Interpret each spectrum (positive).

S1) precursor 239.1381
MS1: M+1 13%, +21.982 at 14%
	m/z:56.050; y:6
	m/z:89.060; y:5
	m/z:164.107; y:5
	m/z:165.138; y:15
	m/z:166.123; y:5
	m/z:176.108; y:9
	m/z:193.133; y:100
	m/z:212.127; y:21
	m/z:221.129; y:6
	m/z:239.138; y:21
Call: Composition C12H19N2O3+; not identified further. Class: Carboxylic acids and derivatives. tR 741 s. Energy setting: 35.
Peak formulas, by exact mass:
  239.138: C12H19N2O3+ precursor
  221.129: C12H17N2O2+ (loss of H2O)
  212.127: C11H18NO3+ (loss of HCN)
  193.133: C11H17N2O+ (loss of CH2O2)
  176.108: C11H14NO+ (loss of CH5NO2)
  166.123: C10H16NO+ (loss of C2H3NO2)
  165.138: C10H17N2+ (loss of C2H2O3)
  164.107: C10H14NO+ (loss of C2H5NO2)
  56.050: C3H6N+
Structure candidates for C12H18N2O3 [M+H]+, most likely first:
  O=C(O)C1C2CNCC(C2)C2CCCC(=O)N21, p=0.04
  2-amino-6-(2-formyl-5-methylpyrrol-1-yl)hexanoic acid, Cc1ccc(C=O)n1CCCCC(N)C(=O)O (in silico), p=0.04
  O=C(O)C1CC2(CN1)CC1(CCCC1)NC2=O, p=0.03
  not listed, p=0.89

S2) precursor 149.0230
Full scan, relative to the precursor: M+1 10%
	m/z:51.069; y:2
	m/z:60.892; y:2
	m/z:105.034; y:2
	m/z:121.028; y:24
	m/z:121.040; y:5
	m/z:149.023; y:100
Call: Composition C8H5O3+; not identified further. tR 744 s. Energy setting: 35.
Peak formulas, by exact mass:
  149.023: C8H5O3+ precursor
  121.028: C7H5O2+ (loss of CO)
  105.034: C7H5O+ (loss of CO2)

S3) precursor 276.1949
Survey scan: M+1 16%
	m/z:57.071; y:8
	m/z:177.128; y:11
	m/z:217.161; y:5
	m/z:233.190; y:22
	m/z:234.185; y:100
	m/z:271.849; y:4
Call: Composition C17H26NO2+; not identified further. tR 745 s. Energy setting: 35.
Peak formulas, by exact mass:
  234.185: C15H24NO+ (loss of C2H2O)
  233.190: C16H25O+ (loss of HNCO)
  177.128: C12H17O+ (loss of C5H9NO)
  57.071: C4H9+

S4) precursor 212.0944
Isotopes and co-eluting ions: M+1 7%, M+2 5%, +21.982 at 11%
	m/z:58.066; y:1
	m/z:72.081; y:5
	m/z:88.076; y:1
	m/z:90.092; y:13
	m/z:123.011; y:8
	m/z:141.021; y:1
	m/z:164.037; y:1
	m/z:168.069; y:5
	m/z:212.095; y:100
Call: Composition C7H18NO4S+; not identified further. Class: Organic sulfonic acids and derivatives. tR 751 s. Energy setting: 35.
Peak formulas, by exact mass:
  212.095: C7H18NO4S+ precursor
  168.069: C5H14NO3S+ (loss of C2H4O)
  164.037: C5H10NO3S+ (loss of C2H8O)
  141.021: C3H9O4S+ (loss of C4H9N)
  123.011: C3H7O3S+ (loss of C4H11NO)
  90.092: C4H12NO+
  88.076: C4H10NO+
  72.081: C4H10N+
  58.066: C3H8N+

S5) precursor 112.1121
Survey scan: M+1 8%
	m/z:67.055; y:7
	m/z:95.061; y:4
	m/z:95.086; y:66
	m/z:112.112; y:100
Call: Composition C7H14N+; not identified further. tR 752 s. Energy setting: 35.
Peak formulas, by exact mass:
  112.112: C7H14N+ precursor
  95.086: C7H11+ (loss of NH3)
  67.055: C5H7+ (loss of C2H7N)

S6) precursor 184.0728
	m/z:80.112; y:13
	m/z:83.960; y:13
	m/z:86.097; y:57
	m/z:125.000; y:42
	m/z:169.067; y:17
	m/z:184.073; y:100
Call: Composition C5H15NO4P+; not identified further. Class: Organic phosphoric acids and derivatives. tR 754 s. Energy setting: 35.
Peak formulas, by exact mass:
  184.073: C5H15NO4P+ precursor
  125.000: C2H6O4P+ (loss of C3H9N)
  86.097: C5H12N+ (loss of H3PO4)

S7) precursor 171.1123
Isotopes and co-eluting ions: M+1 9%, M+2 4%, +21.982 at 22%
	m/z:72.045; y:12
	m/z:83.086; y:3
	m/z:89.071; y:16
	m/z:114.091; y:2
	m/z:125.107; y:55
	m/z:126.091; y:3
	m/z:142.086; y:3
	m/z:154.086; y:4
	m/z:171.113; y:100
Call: Composition C8H15N2O2+; not identified further. tR 755 s. Energy setting: 35.
Peak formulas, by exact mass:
  171.113: C8H15N2O2+ precursor
  154.086: C8H12NO2+ (loss of NH3)
  142.086: C7H12NO2+ (loss of CH3N)
  126.091: C7H12NO+ (loss of CH3NO)
  125.107: C7H13N2+ (loss of CH2O2)
  114.091: C6H12NO+ (loss of C2H3NO)
  89.071: C3H9N2O+ (loss of C5H6O)
  83.086: C6H11+ (loss of C2H4N2O2)
  72.045: C3H6NO+ (loss of C5H9NO)

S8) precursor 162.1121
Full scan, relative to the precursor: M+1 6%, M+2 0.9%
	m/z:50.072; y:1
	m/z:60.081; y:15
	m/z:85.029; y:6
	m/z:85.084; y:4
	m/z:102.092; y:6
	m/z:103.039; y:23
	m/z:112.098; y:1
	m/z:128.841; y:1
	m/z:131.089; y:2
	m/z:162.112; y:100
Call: Composition C7H16NO3+; not identified further. tR 762 s. Energy setting: 35.
Peak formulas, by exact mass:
  162.112: C7H16NO3+ precursor
  103.039: C4H7O3+ (loss of C3H9N)
  102.092: C5H12NO+ (loss of C2H4O2)
  85.029: C4H5O2+ (loss of C3H11NO)
  60.081: C3H10N+

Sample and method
Sample origin: Mus musculus
Instrument: Thermo Q Exactive Orbitrap
Preparation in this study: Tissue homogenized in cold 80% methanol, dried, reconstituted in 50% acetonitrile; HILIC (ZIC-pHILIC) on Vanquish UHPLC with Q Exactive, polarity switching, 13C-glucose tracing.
Sample: material: placenta; method: HILIC, polarity switching, 13C-glucose tracing; genotype: Akita (diabetic dam); chromatography: HILIC; SeQuant ZIC-HILIC (150 x 2.1mm,5um)
Title: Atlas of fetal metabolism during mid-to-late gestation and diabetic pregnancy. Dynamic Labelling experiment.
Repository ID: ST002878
